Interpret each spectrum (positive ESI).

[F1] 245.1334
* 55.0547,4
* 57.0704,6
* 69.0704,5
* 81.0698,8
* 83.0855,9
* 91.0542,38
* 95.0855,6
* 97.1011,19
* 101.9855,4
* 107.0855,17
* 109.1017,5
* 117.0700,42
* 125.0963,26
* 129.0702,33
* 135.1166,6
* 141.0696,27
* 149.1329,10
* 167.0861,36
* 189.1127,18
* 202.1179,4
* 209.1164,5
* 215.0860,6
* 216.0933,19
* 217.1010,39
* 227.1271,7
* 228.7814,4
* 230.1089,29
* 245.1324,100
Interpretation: Precursor ion composition C19H17+; no structure assigned. Retention time: 5.0 min.
Peak assignments: 55.0547 = C4H7+ (C15H10 lost); 57.0704 = C4H9+ (C15H8 lost); 69.0704 = C5H9+ (C14H8 lost); 81.0698 = C6H9+ (C13H8 lost); 91.0542 = C7H7+ (C12H10 lost); 95.0855 = C7H11+ (C12H6 lost); 107.0855 = C8H11+ (C11H6 lost); 117.0700 = C9H9+ (C10H8 lost); 129.0702 = C10H9+ (C9H8 lost); 141.0696 = C11H9+ (C8H8 lost); 167.0861 = C13H11+ (C6H6 lost); 215.0860 = C17H11+ (C2H6 lost); 216.0933 = C17H12+•; 217.1010 = C17H13+ (C2H4 lost); 230.1089 = C18H14+•; 245.1324 = C19H17+ precursor

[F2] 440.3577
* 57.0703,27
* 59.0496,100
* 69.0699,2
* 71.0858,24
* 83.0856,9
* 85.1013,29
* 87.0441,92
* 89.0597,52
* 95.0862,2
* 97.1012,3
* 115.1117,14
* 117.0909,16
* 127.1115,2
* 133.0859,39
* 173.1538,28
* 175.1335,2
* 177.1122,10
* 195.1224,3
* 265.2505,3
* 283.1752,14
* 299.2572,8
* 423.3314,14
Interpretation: C22H50NO7+; most likely C22H46O7 as [M+NH4]+. No structure assigned. Class: Organooxygen compounds. (p = 0.99). Retention time: 5.0 min.
Candidates for C22H46O7 [M+NH4]+, with the chance of each: CCCCCCCCCCOCCOCCOCCOCCOCCOCCO, p=0.44; CC(C)CCCCCCCOCCOCCOCCOCCOCCOCCO, p=0.07; other, p=0.49
Peak assignments: 57.0703 = C4H9+; 59.0496 = C3H7O+; 71.0858 = C5H11+; 83.0856 = C6H11+; 85.1013 = C6H13+; 87.0441 = C4H7O2+; 89.0597 = C4H9O2+; 115.1117 = C7H15O+; 117.0909 = C6H13O2+; 133.0859 = C6H13O3+; 173.1538 = C10H21O2+; 177.1122 = C8H17O4+; 283.1752 = C12H27O7+ (C10H23N lost); 423.3314 = C22H47O7+ (NH3 lost)

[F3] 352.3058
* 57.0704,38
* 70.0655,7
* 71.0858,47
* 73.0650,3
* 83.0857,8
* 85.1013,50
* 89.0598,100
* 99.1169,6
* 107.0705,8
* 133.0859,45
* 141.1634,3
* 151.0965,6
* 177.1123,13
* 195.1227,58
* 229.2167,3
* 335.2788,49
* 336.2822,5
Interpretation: C18H42NO5+; most likely C18H38O5 as [M+NH4]+. No structure assigned. Class: Organooxygen compounds. (p = 0.96). Retention time: 5.1 min.
Candidates for C18H38O5 [M+NH4]+, with the chance of each: 2-[2-[2-(2-decoxyethoxy)ethoxy]ethoxy]ethanol, CCCCCCCCCCOCCOCCOCCOCCO, p=0.37; 2-[2-[2-[2-(8-methylnonoxy)ethoxy]ethoxy]ethoxy]ethanol, CC(C)CCCCCCCOCCOCCOCCOCCO, p=0.05; other, p=0.58
Peak assignments: 57.0704 = C4H9+; 71.0858 = C5H11+; 83.0857 = C6H11+; 85.1013 = C6H13+; 99.1169 = C7H15+; 107.0705 = C4H11O3+; 151.0965 = C6H15O4+; 195.1227 = C8H19O5+ (C10H23N lost); 335.2788 = C18H39O5+ (NH3 lost)

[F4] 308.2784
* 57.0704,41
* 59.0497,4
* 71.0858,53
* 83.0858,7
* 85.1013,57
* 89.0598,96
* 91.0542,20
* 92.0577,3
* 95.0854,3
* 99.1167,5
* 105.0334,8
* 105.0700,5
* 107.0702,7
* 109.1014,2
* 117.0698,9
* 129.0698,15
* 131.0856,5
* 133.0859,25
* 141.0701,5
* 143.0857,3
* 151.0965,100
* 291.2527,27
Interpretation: C16H38NO4+; most likely C16H34O4 as [M+NH4]+. No structure assigned. Class: Organooxygen compounds. (p = 0.95). Retention time: 5.1 min.
Candidates for C16H34O4 [M+NH4]+, with the chance of each: 2-[2-(2-decoxyethoxy)ethoxy]ethanol, CCCCCCCCCCOCCOCCOCCO, p=0.49; 2-[2-[2-(8-methylnonoxy)ethoxy]ethoxy]ethanol, CC(C)CCCCCCCOCCOCCOCCO, p=0.14; 2-[2-[2-(3-methylnonoxy)ethoxy]ethoxy]ethanol, CCCCCCC(C)CCOCCOCCOCCO, p=0.06; 2-[2-[2-(7-methylnonoxy)ethoxy]ethoxy]ethanol, CCC(C)CCCCCCOCCOCCOCCO, p=0.04; other, p=0.27
Peak assignments: 57.0704 = C4H9+; 71.0858 = C5H11+; 83.0858 = C6H11+; 85.1013 = C6H13+; 91.0542 = C7H7+; 99.1167 = C7H15+; 105.0700 = C8H9+; 107.0702 = C4H11O3+; 151.0965 = C6H15O4+ (C10H23N lost); 291.2527 = C16H35O4+ (NH3 lost)

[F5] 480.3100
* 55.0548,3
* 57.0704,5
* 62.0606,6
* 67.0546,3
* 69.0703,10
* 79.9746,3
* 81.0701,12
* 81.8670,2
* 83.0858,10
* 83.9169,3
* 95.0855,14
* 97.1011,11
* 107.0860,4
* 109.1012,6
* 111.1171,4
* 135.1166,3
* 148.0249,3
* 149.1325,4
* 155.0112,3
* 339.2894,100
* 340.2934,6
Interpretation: lysophosphatidylethanolamine; LPE 18:1; C23H46NO7P; [M+H]+. Retention time: 5.1 min.
Peak assignments: 57.0704 = C4H9+; 62.0606 = C2H8NO+; 69.0703 = C5H9+; 81.0701 = C6H9+; 83.0858 = C6H11+; 95.0855 = C7H11+; 97.1011 = C7H13+; 109.1012 = C8H13+; 339.2894 = C21H39O3+ (C2H8NO4P lost)

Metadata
Instrument: Q Exactive
Sample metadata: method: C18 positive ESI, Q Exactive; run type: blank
Dataset: Amerindians UrbanizationGradient
